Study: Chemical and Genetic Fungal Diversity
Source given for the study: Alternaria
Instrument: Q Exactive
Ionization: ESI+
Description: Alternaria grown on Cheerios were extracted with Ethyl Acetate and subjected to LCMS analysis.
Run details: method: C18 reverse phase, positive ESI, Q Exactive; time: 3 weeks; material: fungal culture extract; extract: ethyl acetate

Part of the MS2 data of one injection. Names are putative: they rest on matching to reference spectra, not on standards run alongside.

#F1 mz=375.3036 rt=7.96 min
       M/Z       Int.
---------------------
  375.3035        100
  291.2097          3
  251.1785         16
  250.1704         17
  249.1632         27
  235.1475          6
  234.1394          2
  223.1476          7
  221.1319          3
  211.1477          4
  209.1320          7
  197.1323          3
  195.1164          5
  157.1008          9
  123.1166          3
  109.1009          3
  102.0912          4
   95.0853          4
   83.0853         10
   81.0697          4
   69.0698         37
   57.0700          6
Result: Ion formula C28H39+; adduct and structure open. Confidence 1.00.
Peaks:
- m/z 375.3035 C28H39+ (precursor)
- m/z 291.2097 C22H27+ (loss of C6H12)
- m/z 251.1785 C19H23+
- m/z 250.1704 C19H22+•
- m/z 249.1632 C19H21+
- m/z 235.1475 C18H19+
- m/z 223.1476 C17H19+
- m/z 221.1319 C17H17+
- m/z 211.1477 C16H19+
- m/z 209.1320 C16H17+
- m/z 197.1323 C15H17+
- m/z 195.1164 C15H15+
- m/z 157.1008 C12H13+
- m/z 123.1166 C9H15+
- m/z 109.1009 C8H13+
- m/z 95.0853 C7H11+
- m/z 83.0853 C6H11+
- m/z 81.0697 C6H9+
- m/z 69.0698 C5H9+
- m/z 57.0700 C4H9+

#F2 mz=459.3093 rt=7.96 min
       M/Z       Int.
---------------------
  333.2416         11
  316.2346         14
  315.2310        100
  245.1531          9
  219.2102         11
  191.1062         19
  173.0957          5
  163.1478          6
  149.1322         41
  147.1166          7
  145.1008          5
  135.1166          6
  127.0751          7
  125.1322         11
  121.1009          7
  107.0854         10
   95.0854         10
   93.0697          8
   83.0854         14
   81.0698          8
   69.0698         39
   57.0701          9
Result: Ion formula C28H43O5+; adduct and structure open. Likely class: Prenol lipids. Confidence 0.98.
Peaks:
- m/z 333.2416 C21H33O3+
- m/z 315.2310 C21H31O2+
- m/z 245.1531 C16H21O2+
- m/z 219.2102 C16H27+
- m/z 191.1062 C12H15O2+
- m/z 173.0957 C12H13O+
- m/z 163.1478 C12H19+
- m/z 149.1322 C11H17+
- m/z 147.1166 C11H15+
- m/z 145.1008 C11H13+
- m/z 135.1166 C10H15+
- m/z 127.0751 C7H11O2+
- m/z 125.1322 C9H17+
- m/z 121.1009 C9H13+
- m/z 107.0854 C8H11+
- m/z 95.0854 C7H11+
- m/z 93.0697 C7H9+
- m/z 83.0854 C6H11+
- m/z 81.0698 C6H9+
- m/z 69.0698 C5H9+
- m/z 57.0701 C4H9+

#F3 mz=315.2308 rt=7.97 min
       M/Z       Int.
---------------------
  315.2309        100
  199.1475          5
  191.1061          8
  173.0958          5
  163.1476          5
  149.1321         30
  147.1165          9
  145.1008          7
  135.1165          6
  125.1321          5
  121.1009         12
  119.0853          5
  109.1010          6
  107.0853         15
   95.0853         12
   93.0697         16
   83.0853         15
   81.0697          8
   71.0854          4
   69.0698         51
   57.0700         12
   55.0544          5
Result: Ion formula C21H31O2+; adduct and structure open. Confidence 1.00.
Peaks:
- m/z 315.2309 C21H31O2+ (precursor)
- m/z 199.1475 C15H19+
- m/z 191.1061 C12H15O2+
- m/z 173.0958 C12H13O+
- m/z 163.1476 C12H19+
- m/z 149.1321 C11H17+
- m/z 147.1165 C11H15+
- m/z 145.1008 C11H13+
- m/z 135.1165 C10H15+
- m/z 125.1321 C9H17+
- m/z 121.1009 C9H13+
- m/z 119.0853 C9H11+
- m/z 109.1010 C8H13+
- m/z 107.0853 C8H11+
- m/z 95.0853 C7H11+
- m/z 93.0697 C7H9+
- m/z 83.0853 C6H11+
- m/z 81.0697 C6H9+
- m/z 71.0854 C5H11+
- m/z 69.0698 C5H9+
- m/z 57.0700 C4H9+
- m/z 55.0544 C4H7+

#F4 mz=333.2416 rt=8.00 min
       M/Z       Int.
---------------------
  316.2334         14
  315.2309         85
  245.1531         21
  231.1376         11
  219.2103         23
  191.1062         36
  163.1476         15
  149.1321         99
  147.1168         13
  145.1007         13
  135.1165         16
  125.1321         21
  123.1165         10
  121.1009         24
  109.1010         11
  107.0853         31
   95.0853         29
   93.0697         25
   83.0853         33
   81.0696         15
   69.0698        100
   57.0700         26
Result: Ion formula C21H33O3+; adduct and structure open. Likely class: Prenol lipids. Confidence 1.00.
Peaks:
- m/z 315.2309 C21H31O2+ (loss of H2O)
- m/z 245.1531 C16H21O2+ (loss of C5H12O)
- m/z 231.1376 C15H19O2+
- m/z 219.2103 C16H27+
- m/z 191.1062 C12H15O2+
- m/z 163.1476 C12H19+
- m/z 149.1321 C11H17+
- m/z 147.1168 C11H15+
- m/z 145.1007 C11H13+
- m/z 135.1165 C10H15+
- m/z 125.1321 C9H17+
- m/z 123.1165 C9H15+
- m/z 121.1009 C9H13+
- m/z 109.1010 C8H13+
- m/z 107.0853 C8H11+
- m/z 95.0853 C7H11+
- m/z 93.0697 C7H9+
- m/z 83.0853 C6H11+
- m/z 81.0696 C6H9+
- m/z 69.0698 C5H9+
- m/z 57.0700 C4H9+

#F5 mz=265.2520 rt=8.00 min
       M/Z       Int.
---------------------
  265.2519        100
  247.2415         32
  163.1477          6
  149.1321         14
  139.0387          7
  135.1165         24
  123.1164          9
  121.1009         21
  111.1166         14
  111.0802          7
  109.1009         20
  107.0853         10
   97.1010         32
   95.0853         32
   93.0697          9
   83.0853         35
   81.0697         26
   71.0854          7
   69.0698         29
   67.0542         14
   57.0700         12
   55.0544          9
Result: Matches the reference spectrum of FA 18:1: C18H34O2, ion [M+H-H2O]+. Double-bond position and branching are not determined. Compound class: fatty acid.
Peaks:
- m/z 265.2519 C18H33O+ (precursor)
- m/z 247.2415 C18H31+ (loss of H2O)
- m/z 163.1477 C12H19+
- m/z 149.1321 C11H17+
- m/z 135.1165 C10H15+
- m/z 123.1164 C9H15+
- m/z 121.1009 C9H13+
- m/z 111.1166 C8H15+
- m/z 111.0802 C7H11O+
- m/z 109.1009 C8H13+
- m/z 107.0853 C8H11+
- m/z 97.1010 C7H13+
- m/z 95.0853 C7H11+
- m/z 93.0697 C7H9+
- m/z 83.0853 C6H11+
- m/z 81.0697 C6H9+
- m/z 71.0854 C5H11+
- m/z 69.0698 C5H9+
- m/z 67.0542 C5H7+
- m/z 57.0700 C4H9+
- m/z 55.0544 C4H7+

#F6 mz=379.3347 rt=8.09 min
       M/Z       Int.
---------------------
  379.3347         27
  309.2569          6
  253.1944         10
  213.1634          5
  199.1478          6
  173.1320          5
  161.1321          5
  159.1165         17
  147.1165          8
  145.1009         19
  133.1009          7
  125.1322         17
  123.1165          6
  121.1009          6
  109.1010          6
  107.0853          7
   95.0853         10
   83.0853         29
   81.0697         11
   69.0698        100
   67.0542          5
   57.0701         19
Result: Ion formula C28H43+; adduct and structure open. Likely class: Steroids and steroid derivatives. Confidence 1.00.
Peaks:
- m/z 379.3347 C28H43+ (precursor)
- m/z 309.2569 C23H33+ (loss of C5H10)
- m/z 253.1944 C19H25+
- m/z 213.1634 C16H21+
- m/z 199.1478 C15H19+
- m/z 173.1320 C13H17+
- m/z 161.1321 C12H17+
- m/z 159.1165 C12H15+
- m/z 147.1165 C11H15+
- m/z 145.1009 C11H13+
- m/z 133.1009 C10H13+
- m/z 125.1322 C9H17+
- m/z 123.1165 C9H15+
- m/z 121.1009 C9H13+
- m/z 109.1010 C8H13+
- m/z 107.0853 C8H11+
- m/z 95.0853 C7H11+
- m/z 83.0853 C6H11+
- m/z 81.0697 C6H9+
- m/z 69.0698 C5H9+
- m/z 67.0542 C5H7+
- m/z 57.0701 C4H9+
Chance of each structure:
- 0.26 Ergosterol, CC(C)C(C)C=CC(C)C1CCC2C3=CC=C4CC(O)CCC4(C)C3CCC21C as [M+H-H2O]+
- 0.08 CC(C)C(C)C=CC(C)C1CCC2C3C(O)C=C4CC(O)CCC4(C)C3CCC12C as [M+H-2H2O]+
- 0.04 CC1=C(C=CC2=CCCC3(C)C2CCC3C(C)C=CC(C)C(C)C)CC(O)CC1 as [M+H-H2O]+
- 0.03 ergosta-7,22-diene-3beta,6beta-diol, CC(C)C(C)C=CC(C)C1CCC2C3=CC(O)C4CC(O)CCC4(C)C3CCC21C as [M+H-2H2O]+
- 0.59 not listed

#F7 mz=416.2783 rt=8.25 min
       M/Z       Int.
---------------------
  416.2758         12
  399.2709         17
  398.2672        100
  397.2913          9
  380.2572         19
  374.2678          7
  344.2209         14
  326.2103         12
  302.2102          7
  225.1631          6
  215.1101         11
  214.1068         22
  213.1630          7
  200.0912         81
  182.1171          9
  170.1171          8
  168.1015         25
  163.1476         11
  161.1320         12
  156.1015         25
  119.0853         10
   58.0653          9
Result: Level 3: related to the [M+H]+ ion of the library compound, CCC(C)c1c(O)c(C(=O)C2C3C(C)CC(C)CC3C=CC2C2(C)OC2C)c(O)n1C, with -CH2 (-14.0157 Da). Likely C25H37NO4, observed as [M+H]+. Reads as one CH2 fewer (demethylated form or lower homolog). The scaffold is a hypothesis.
Peaks:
- m/z 416.2758 C25H38NO4+ (precursor)
- m/z 398.2672 C25H36NO3+ (loss of H2O)
- m/z 380.2572 C25H34NO2+ (loss of 2 H2O)
- m/z 374.2678 C23H36NO3+ (loss of C2H2O)
- m/z 344.2209 C21H30NO3+ (loss of C4H8O)
- m/z 326.2103 C21H28NO2+ (loss of C4H10O2)
- m/z 302.2102 C19H28NO2+
- m/z 225.1631 C17H21+
- m/z 214.1068 C10H16NO4+
- m/z 213.1630 C16H21+
- m/z 200.0912 C9H14NO4+
- m/z 182.1171 C10H16NO2+
- m/z 170.1171 C9H16NO2+
- m/z 168.1015 C9H14NO2+
- m/z 163.1476 C12H19+
- m/z 161.1320 C12H17+
- m/z 156.1015 C8H14NO2+
- m/z 119.0853 C9H11+

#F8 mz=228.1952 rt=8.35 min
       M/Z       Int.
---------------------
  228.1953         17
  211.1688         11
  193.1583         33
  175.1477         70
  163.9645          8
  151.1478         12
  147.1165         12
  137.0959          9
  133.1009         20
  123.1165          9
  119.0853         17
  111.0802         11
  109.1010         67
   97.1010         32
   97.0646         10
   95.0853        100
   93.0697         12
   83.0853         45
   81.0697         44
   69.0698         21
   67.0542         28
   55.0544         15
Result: Ion formula C13H26NO2+; adduct and structure open. Likely class: Fatty Acyls. Confidence 1.00.
Peaks:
- m/z 228.1953 C13H26NO2+ (precursor)
- m/z 211.1688 C13H23O2+ (loss of NH3)
- m/z 193.1583 C13H21O+ (loss of H2O + NH3)
- m/z 175.1477 C13H19+ (loss of 2 H2O + NH3)
- m/z 151.1478 C11H19+ (loss of C2H7NO2)
- m/z 147.1165 C11H15+ (loss of C2H11NO2)
- m/z 133.1009 C10H13+ (loss of C3H13NO2)
- m/z 123.1165 C9H15+
- m/z 119.0853 C9H11+
- m/z 111.0802 C7H11O+
- m/z 109.1010 C8H13+
- m/z 97.1010 C7H13+
- m/z 97.0646 C6H9O+
- m/z 95.0853 C7H11+
- m/z 93.0697 C7H9+
- m/z 83.0853 C6H11+
- m/z 81.0697 C6H9+
- m/z 69.0698 C5H9+
- m/z 67.0542 C5H7+
- m/z 55.0544 C4H7+

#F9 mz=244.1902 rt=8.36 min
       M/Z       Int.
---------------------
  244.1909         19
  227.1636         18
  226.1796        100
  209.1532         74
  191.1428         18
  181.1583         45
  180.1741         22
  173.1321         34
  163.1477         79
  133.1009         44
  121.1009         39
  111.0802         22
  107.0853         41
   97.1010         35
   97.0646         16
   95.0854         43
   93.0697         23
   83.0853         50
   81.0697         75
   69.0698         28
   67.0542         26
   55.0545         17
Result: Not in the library, but it fragments like Brassylic acid (O=C(O)CCCCCCCCCCCC(=O)O) offset by -0.9840 = +HN -O. So [M+H]+ of C13H25NO3. Likely change: O replaced by NH (such as acid to amide). Treat the relationship as a lead only.
Peaks:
- m/z 244.1909 C13H26NO3+ (precursor)
- m/z 227.1636 C13H23O3+ (loss of NH3)
- m/z 226.1796 C13H24NO2+ (loss of H2O)
- m/z 209.1532 C13H21O2+ (loss of H2O + NH3)
- m/z 191.1428 C13H19O+ (loss of 2 H2O + NH3)
- m/z 181.1583 C12H21O+ (loss of CH5NO2)
- m/z 180.1741 C12H22N+ (loss of CH2O2 + H2O)
- m/z 173.1321 C13H17+ (loss of H9NO3)
- m/z 163.1477 C12H19+ (loss of CH7NO3)
- m/z 121.1009 C9H13+
- m/z 111.0802 C7H11O+
- m/z 107.0853 C8H11+
- m/z 97.1010 C7H13+
- m/z 97.0646 C6H9O+
- m/z 95.0854 C7H11+
- m/z 93.0697 C7H9+
- m/z 83.0853 C6H11+
- m/z 81.0697 C6H9+
- m/z 69.0698 C5H9+
- m/z 67.0542 C5H7+
- m/z 55.0545 C4H7+

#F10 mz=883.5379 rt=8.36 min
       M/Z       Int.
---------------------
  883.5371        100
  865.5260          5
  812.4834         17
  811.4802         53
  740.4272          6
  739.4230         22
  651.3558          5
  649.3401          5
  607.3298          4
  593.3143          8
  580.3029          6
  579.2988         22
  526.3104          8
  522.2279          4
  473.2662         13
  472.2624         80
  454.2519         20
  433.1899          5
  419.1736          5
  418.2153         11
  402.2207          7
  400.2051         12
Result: No annotation.

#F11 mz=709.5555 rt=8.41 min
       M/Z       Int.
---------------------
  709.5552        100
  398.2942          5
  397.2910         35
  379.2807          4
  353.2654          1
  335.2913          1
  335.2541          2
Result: Unknown.

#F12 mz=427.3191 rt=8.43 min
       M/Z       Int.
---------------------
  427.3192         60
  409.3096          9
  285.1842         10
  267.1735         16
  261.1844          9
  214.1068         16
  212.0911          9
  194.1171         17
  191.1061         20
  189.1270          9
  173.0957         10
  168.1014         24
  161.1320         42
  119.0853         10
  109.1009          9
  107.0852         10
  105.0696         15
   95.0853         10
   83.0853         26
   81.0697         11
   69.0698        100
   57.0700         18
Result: Ion formula C28H43O3+; adduct and structure open. Confidence 1.00.
Peaks:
- m/z 427.3192 C28H43O3+ (precursor)
- m/z 409.3096 C28H41O2+ (loss of H2O)
- m/z 285.1842 C19H25O2+
- m/z 267.1735 C19H23O+
- m/z 261.1844 C17H25O2+
- m/z 191.1061 C12H15O2+
- m/z 189.1270 C13H17O+
- m/z 173.0957 C12H13O+
- m/z 161.1320 C12H17+
- m/z 119.0853 C9H11+
- m/z 109.1009 C8H13+
- m/z 107.0852 C8H11+
- m/z 105.0696 C8H9+
- m/z 95.0853 C7H11+
- m/z 83.0853 C6H11+
- m/z 81.0697 C6H9+
- m/z 69.0698 C5H9+
- m/z 57.0700 C4H9+
